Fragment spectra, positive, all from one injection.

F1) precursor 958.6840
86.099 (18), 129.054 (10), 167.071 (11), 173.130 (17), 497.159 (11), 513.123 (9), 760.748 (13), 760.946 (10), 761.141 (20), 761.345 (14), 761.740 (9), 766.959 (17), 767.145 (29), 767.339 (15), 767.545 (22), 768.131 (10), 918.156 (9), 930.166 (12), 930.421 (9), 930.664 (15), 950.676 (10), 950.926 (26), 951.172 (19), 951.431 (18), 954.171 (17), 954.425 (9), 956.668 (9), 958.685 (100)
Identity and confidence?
Unassigned. Observed at 3.7 min.

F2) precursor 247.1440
118.065 (41, C8H8N+ (loss of C6H11NO2)), 142.065 (7, C10H8N+ (loss of C4H11NO2)), 143.073 (11, C10H9N+•), 144.081 (31, C10H10N+ (loss of C4H9NO2)), 146.060 (100, C9H8NO+ (loss of C5H11NO)), 147.062 (9), 170.061 (12, C11H8NO+ (loss of C3H11NO)), 188.070 (42, C11H10NO2+ (loss of C3H9N)), 189.075 (5)
What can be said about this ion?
The ion is C14H19N2O2+. Confidence 1.00. Observed at 1.3 min.

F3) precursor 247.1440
118.065 (38, C8H8N+ (loss of C6H11NO2)), 142.065 (7, C10H8N+ (loss of C4H11NO2)), 143.072 (14, C10H9N+•), 144.080 (33, C10H10N+ (loss of C4H9NO2)), 146.060 (100, C9H8NO+ (loss of C5H11NO)), 147.063 (8), 170.060 (13, C11H8NO+ (loss of C3H11NO)), 188.070 (38, C11H10NO2+ (loss of C3H9N))
What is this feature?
The ion is C14H19N2O2+. Confidence 1.00. Observed at 1.3 min.

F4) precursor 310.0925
85.029 (5, C4H5O2+), 117.033 (19, C8H5O+ (loss of C6H11NO6)), 123.043 (5, C7H7O2+ (loss of C7H9NO5)), 129.060 (5), 135.041 (4), 145.028 (100, C9H5O2+ (loss of C5H11NO5)), 146.030 (8), 147.044 (13, C9H7O2+ (loss of C5H9NO5)), 149.016 (5), 149.058 (18, C9H9O2+ (loss of C5H7NO5)), 163.039 (6, C9H7O3+ (loss of C5H9NO4)), 177.013 (4), 177.054 (95, C10H9O3+ (loss of C4H7NO4)), 178.056 (11)
Best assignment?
The ion is C14H16NO7+. Confidence 0.99. Observed at 3.1 min.

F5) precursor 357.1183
117.033 (8, C8H5O+), 145.028 (56, C9H5O2+), 146.031 (5), 149.059 (9, C9H9O2+), 177.054 (100, C10H9O3+ (loss of C6H12O6)), 178.058 (10)
Which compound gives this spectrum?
C16H21O9+; most likely C16H20O9 as [M+H]+. No structure assigned. Confidence 0.99. Observed at 3.3 min.
Structure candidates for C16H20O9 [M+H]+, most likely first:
Feruloyl Hexoside, COc1cc(C=CC(=O)OC2OC(CO)C(O)C(O)C2O)ccc1O, p=0.20
HY-N2723, COc1cc(C=CC(=O)OCC2OC(O)C(O)C(O)C2O)ccc1O, p=0.08
other, p=0.72

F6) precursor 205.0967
91.054 (5, C7H7+ (loss of C4H6N2O2)), 115.054 (16, C9H7+ (loss of C2H6N2O2)), 117.059 (12), 118.065 (93, C8H8N+ (loss of C3H5NO2)), 119.068 (6), 130.065 (16, C9H8N+ indolylmethyl (quinolinium)), 132.080 (31, C9H10N+ (loss of C2H3NO2)), 142.065 (24, C10H8N+ (loss of CH5NO2)), 143.072 (48, C10H9N+•), 144.079 (46, C10H10N+ (loss of CH3NO2)), 145.083 (4), 146.059 (100, C9H8NO+ (loss of C2H5NO)), 147.063 (8), 155.059 (5), 159.092 (18, C10H11N2+ tryptophan immonium), 170.060 (20, C11H8NO+ (loss of H2O + NH3)), 188.070 (15, C11H10NO2+ (loss of NH3))
What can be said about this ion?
Neutral formula C11H12N2O2 ([M+H]+); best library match Tryptophan, SMILES c1ccc2c(CC(N)C(=O)O)c[nH]c2c1. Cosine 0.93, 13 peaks. Observed at 0.9 min.

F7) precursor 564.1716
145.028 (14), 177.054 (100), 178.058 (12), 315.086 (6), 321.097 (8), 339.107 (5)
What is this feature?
No annotation. Observed at 4.3 min.

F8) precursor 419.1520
103.039 (3, C4H7O3+), 110.063 (3), 127.039 (5, C6H7O3+), 145.047 (3, C4H10NaO4+), 147.045 (2, C9H7O2+), 234.042 (2), 275.113 (8, C12H19O7+ (loss of C4H9NaO4)), 317.117 (4), 357.102 (2), 357.152 (23, C15H26NaO8+ (loss of CH2O3)), 358.154 (7), 359.127 (15), 360.137 (2), 419.152 (100, C16H28NaO11+ (precursor))
Best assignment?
C16H28NaO11+; most likely C16H28O11 as [M+Na]+. No structure assigned. Confidence 0.94. Observed at 1.6 min.
Structure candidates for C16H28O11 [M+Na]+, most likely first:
CC(O)C(C)OC1OC(COC(=O)CC(C)(O)CC(=O)O)C(O)C(O)C1O (in silico), p=0.10
other, p=0.90

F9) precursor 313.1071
123.044 (100, C7H7O2+ (loss of C11H10O3)), 124.046 (7), 129.069 (7, C10H9+ (loss of C8H8O5)), 145.066 (6, C10H9O+ (loss of C8H8O4)), 149.062 (7), 157.065 (7, C11H9O+ (loss of C7H8O4)), 173.059 (28, C11H9O2+ (loss of C7H8O3)), 174.065 (5), 175.074 (8), 185.060 (7, C12H9O2+ (loss of C6H8O3)), 191.086 (5, C15H11+ (loss of C3H6O5)), 197.060 (12, C13H9O2+ (loss of C5H8O3)), 203.085 (18, C16H11+ (loss of C2H6O5)), 219.081 (10, C16H11O+ (loss of C2H6O4)), 225.055 (7, C14H9O3+ (loss of C4H8O2)), 231.081 (15, C17H11O+ (loss of CH6O4)), 234.067 (7), 237.090 (8, C16H13O2+ (loss of C2H4O3)), 242.058 (5), 243.065 (10, C14H11O4+ (loss of C4H6O)), 247.075 (10, C17H11O2+ (loss of CH6O3)), 249.090 (21, C17H13O2+ (loss of CH2O2 + H2O)), 255.063 (6, C15H11O4+ (loss of C3H6O)), 259.076 (5, C18H11O2+ (loss of 3 H2O)), 263.071 (5, C17H11O3+ (loss of CH6O2)), 277.086 (21, C18H13O3+ (loss of 2 H2O)), 278.088 (4), 280.073 (5)
Best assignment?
The ion is C18H17O5+. Confidence 0.93. Observed at 3.7 min.

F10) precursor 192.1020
106.065 (4, C7H8N+ (loss of C4H6O2)), 107.049 (6, C7H7O+ (loss of C4H7NO)), 107.071 (8), 108.080 (18, C7H10N+ (loss of C4H4O2)), 132.079 (3, C9H10N+ (loss of C2H4O2)), 134.059 (27, C8H8NO+ (loss of C3H6O)), 135.056 (5), 149.059 (3, C9H9O2+ (loss of C2H5N)), 149.083 (24, C9H11NO+•), 150.090 (56, C9H12NO+ (loss of C2H2O)), 174.091 (3, C11H12NO+ (loss of H2O)), 181.071 (4), 192.102 (100, C11H14NO2+ (precursor))
Which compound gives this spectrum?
The ion is C11H14NO2+. Confidence 1.00. Observed at 2.7 min.

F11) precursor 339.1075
117.032 (16, C8H5O+), 135.046 (4), 145.028 (63, C9H5O2+ (loss of C7H14O6)), 146.030 (5), 149.060 (14, C9H9O2+ (loss of C7H10O6)), 177.055 (100, C10H9O3+ (loss of C6H10O5)), 178.059 (4)
What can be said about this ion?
The ion is C16H19O8+. Confidence 0.99. Observed at 3.3 min.

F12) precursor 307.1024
69.036 (5), 81.035 (8), 85.029 (26, C4H5O2+), 97.028 (18, C5H5O2+), 99.044 (47, C5H7O2+), 101.025 (4), 103.039 (46, C4H7O3+), 109.029 (25, C6H5O2+ (loss of C6H14O7)), 127.039 (100, C6H7O3+ (loss of C6H12O6)), 128.043 (9), 145.049 (31, C6H9O4+ (loss of C6H10O5))
What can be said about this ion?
The ion is C12H19O9+. Confidence 1.00. Observed at 3.7 min.
Structure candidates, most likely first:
CC(O)(CC(=O)O)CC(=O)OCC1OC(O)C(O)C(O)C1O as [M+H-H2O]+, p=0.30
OCC1=CC(O)C(O)C(OC2C(CO)OC(O)C(O)C2O)O1 as [M+H-H2O]+, p=0.04
CC(=O)OCC1OC(OC2COC(=O)C2)C(O)C(O)C1O as [M+H]+ (in silico), p=0.04
other, p=0.62

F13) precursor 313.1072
91.054 (8, C7H7+), 102.047 (5), 103.054 (46, C8H7+), 104.058 (4), 107.049 (5, C7H7O+), 115.055 (7, C9H7+ (loss of C9H10O5)), 119.049 (33, C8H7O+ (loss of C10H10O4)), 123.044 (36, C7H7O2+ (loss of C11H10O3)), 129.069 (8, C10H9+ (loss of C8H8O5)), 130.041 (8), 131.049 (57, C9H7O+ (loss of C9H10O4)), 132.055 (13), 133.028 (16, C8H5O2+ (loss of C10H12O3)), 133.063 (5, C9H9O+ (loss of C9H8O4)), 135.044 (61, C8H7O2+ (loss of C10H10O3)), 136.051 (15, C8H8O2+•), 143.060 (11), 145.064 (10, C10H9O+ (loss of C8H8O4)), 147.044 (100, C9H7O2+ (loss of C9H10O3)), 148.051 (27, C9H8O2+•), 149.058 (12, C9H9O2+ (loss of C9H8O3)), 151.039 (4, C8H7O3+ (loss of C10H10O2)), 157.064 (4, C11H9O+ (loss of C7H8O4)), 159.043 (6, C10H7O2+ (loss of C8H10O3)), 163.039 (18, C9H7O3+ (loss of C9H10O2)), 173.060 (6, C11H9O2+ (loss of C7H8O3)), 185.060 (23, C12H9O2+ (loss of C6H8O3))
Identity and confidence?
C18H17O5+; most likely C18H16O5 as [M+H]+. No structure assigned. Confidence 0.81. Observed at 4.2 min.

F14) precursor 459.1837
110.072 (6), 159.029 (5, C6H7O5+), 211.131 (6, C10H20NaO3+), 214.049 (9), 245.061 (8, C17H9O2+), 271.041 (5, C9H12NaO8+ (loss of C10H20O3)), 289.053 (17), 297.169 (9, C16H25O5+ (loss of C3H7NaO6)), 305.083 (6, C10H18NaO9+ (loss of C9H14O2)), 355.174 (7), 373.183 (28, C16H30NaO8+ (loss of C3H2O3)), 374.188 (6), 397.187 (7), 413.179 (6, C18H30NaO9+ (loss of CH2O2)), 415.195 (72, C18H32NaO9+ (loss of CO2)), 416.198 (25), 441.181 (6), 457.176 (21), 459.184 (100)
What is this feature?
C19H32NaO11+; most likely C19H32O11 as [M+Na]+. No structure assigned. Confidence 0.93. Observed at 3.4 min.

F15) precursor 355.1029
135.043 (14, C8H7O2+), 145.027 (11), 163.038 (100, C9H7O3+ (loss of C7H12O6)), 164.042 (7), 177.054 (8)
Which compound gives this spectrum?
Level 2: Chlorogenic Acid | C16H18O9 | [M+H]+ | O=C(C=Cc1ccc(O)c(O)c1)OC1CC(O)(C(=O)O)CC(O)C1O The isomer Cryptochlorogenic acid (O=C(C=Cc1ccc(O)c(O)c1)OC1C(O)CC(O)(C(=O)O)CC1O) fits about as well. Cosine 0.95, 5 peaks. Observed at 2.0 min.

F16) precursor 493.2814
146.060 (9, C9H8NO+), 188.070 (100, C11H10NO2+), 189.072 (10), 247.144 (19, C14H19N2O2+)
Which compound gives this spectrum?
The ion is C28H37N4O4+. Confidence 0.99. Observed at 1.3 min.
Structure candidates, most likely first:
Hypaphorine, C[N+](C)(C)C(Cc1c[nH]c2ccccc12)C(=O)O as [2M+H]+, p=0.30
3-(1H-indol-3-yl)-2-(propylamino)propanoic acid, CCCNC(Cc1c[nH]c2ccccc12)C(=O)O as [2M+H]+, p=0.20
3-(1H-indol-3-yl)-2-(propan-2-ylamino)propanoic acid, CC(C)NC(Cc1c[nH]c2ccccc12)C(=O)O as [2M+H]+, p=0.08
3-(1H-indol-3-yl)-3-(propan-2-ylamino)propanoic acid, CC(C)NC(CC(=O)O)c1c[nH]c2ccccc12 as [2M+H]+, p=0.03
other, p=0.39

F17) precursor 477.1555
123.044 (100, C7H7O2+), 124.047 (9), 147.044 (20, C9H7O2+), 148.053 (12, C9H8O2+•), 149.059 (8, C9H9O2+), 161.061 (5), 163.038 (5, C9H7O3+), 173.060 (38, C11H9O2+), 174.063 (5), 177.055 (8, C10H9O3+), 219.082 (7), 225.090 (7, C15H13O2+), 235.069 (5), 237.091 (6, C16H13O2+), 253.087 (5, C16H13O3+), 263.070 (8, C17H11O3+), 265.083 (7), 266.093 (8), 276.079 (5), 278.091 (4), 281.083 (13), 295.094 (5, C18H15O4+ (loss of C9H10O4)), 307.098 (14, C19H15O4+ (loss of C8H10O4)), 337.105 (11, C20H17O5+ (loss of C7H8O3)), 427.116 (5, C26H19O6+ (loss of CH6O2)), 429.121 (7), 441.140 (5), 475.258 (11)
Identity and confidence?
The ion is C27H25O8+. Another ion of the same compound would help confirm this. Confidence 0.90. Observed at 3.8 min.

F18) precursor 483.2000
127.040 (5, C6H7O3+), 160.075 (100, C10H10NO+), 161.079 (11), 188.071 (7, C11H10NO2+), 202.087 (5, C12H12NO2+), 483.198 (11, C22H31N2O10+ (precursor))
What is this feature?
C22H31N2O10+; most likely C22H30N2O10 as [M+H]+. No structure assigned. Confidence 0.92. Observed at 1.0 min.
Structure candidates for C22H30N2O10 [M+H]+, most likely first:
CC(O)(CC(=O)O)CC(=O)OCC1OC(Oc2ccc3[nH]cc(CCN)c3c2)C(O)C(O)C1O (in silico), p=0.20
other, p=0.80

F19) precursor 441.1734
193.121 (4), 245.062 (3, C8H14NaO7+ (loss of C11H16O3)), 289.053 (14, C9H14NaO9+ (loss of C10H16O)), 355.173 (17, C16H28NaO7+ (loss of C3H2O3)), 397.184 (71, C18H30NaO8+ (loss of CO2)), 398.189 (15), 399.190 (4), 441.173 (100, C19H30NaO10+ (precursor))
Annotation?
C19H30NaO10+; most likely C19H30O10 as [M+Na]+. No structure assigned. Confidence 0.92. Observed at 4.3 min.

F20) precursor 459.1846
123.047 (4), 159.025 (5, C4H8NaO5+), 161.023 (7, C9H5O3+), 163.037 (5, C7H8NaO3+), 163.072 (4, C8H12NaO2+), 193.049 (15, C10H9O4+), 193.118 (5, C10H18NaO2+), 211.129 (7, C10H20NaO3+), 245.063 (9, C8H14NaO7+), 287.037 (18, C9H12NaO9+ (loss of C10H20O2)), 289.053 (55), 290.055 (9), 373.183 (15, C16H30NaO8+ (loss of C3H2O3)), 374.178 (4), 397.185 (9, C18H30NaO8+ (loss of CH2O3)), 413.182 (5), 415.195 (39, C18H32NaO9+ (loss of CO2)), 416.198 (14), 457.165 (8), 459.183 (100, C19H32NaO11+ (precursor))
Best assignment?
C19H32NaO11+; most likely C19H32O11 as [M+Na]+. No structure assigned. Confidence 0.90. Observed at 3.4 min.

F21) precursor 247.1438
118.065 (36, C8H8N+ (loss of C6H11NO2)), 142.064 (6, C10H8N+ (loss of C4H11NO2)), 143.072 (13, C10H9N+•), 144.080 (32, C10H10N+ (loss of C4H9NO2)), 146.060 (100, C9H8NO+ (loss of C5H11NO)), 147.063 (9), 170.060 (12, C11H8NO+ (loss of C3H11NO)), 188.070 (38, C11H10NO2+ (loss of C3H9N))
What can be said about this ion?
The ion is C14H19N2O2+. Likely class: Carboxylic acids and derivatives. Confidence 1.00. Observed at 1.3 min.

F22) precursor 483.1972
127.039 (5, C6H7O3+), 160.075 (100, C10H10NO+), 161.079 (13), 177.102 (4, C10H13N2O+), 202.086 (6, C12H12NO2+), 483.197 (12, C22H31N2O10+ (precursor))
What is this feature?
The ion is C22H31N2O10+. Confidence 0.96. Observed at 1.0 min.

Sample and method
Source given for the study: food metagenome
Acquired on: maXis
Extract: ethanol
Material: food and beverage
Method: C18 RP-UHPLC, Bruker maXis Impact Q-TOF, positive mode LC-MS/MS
Dataset: Global Foodomics dataset 3500
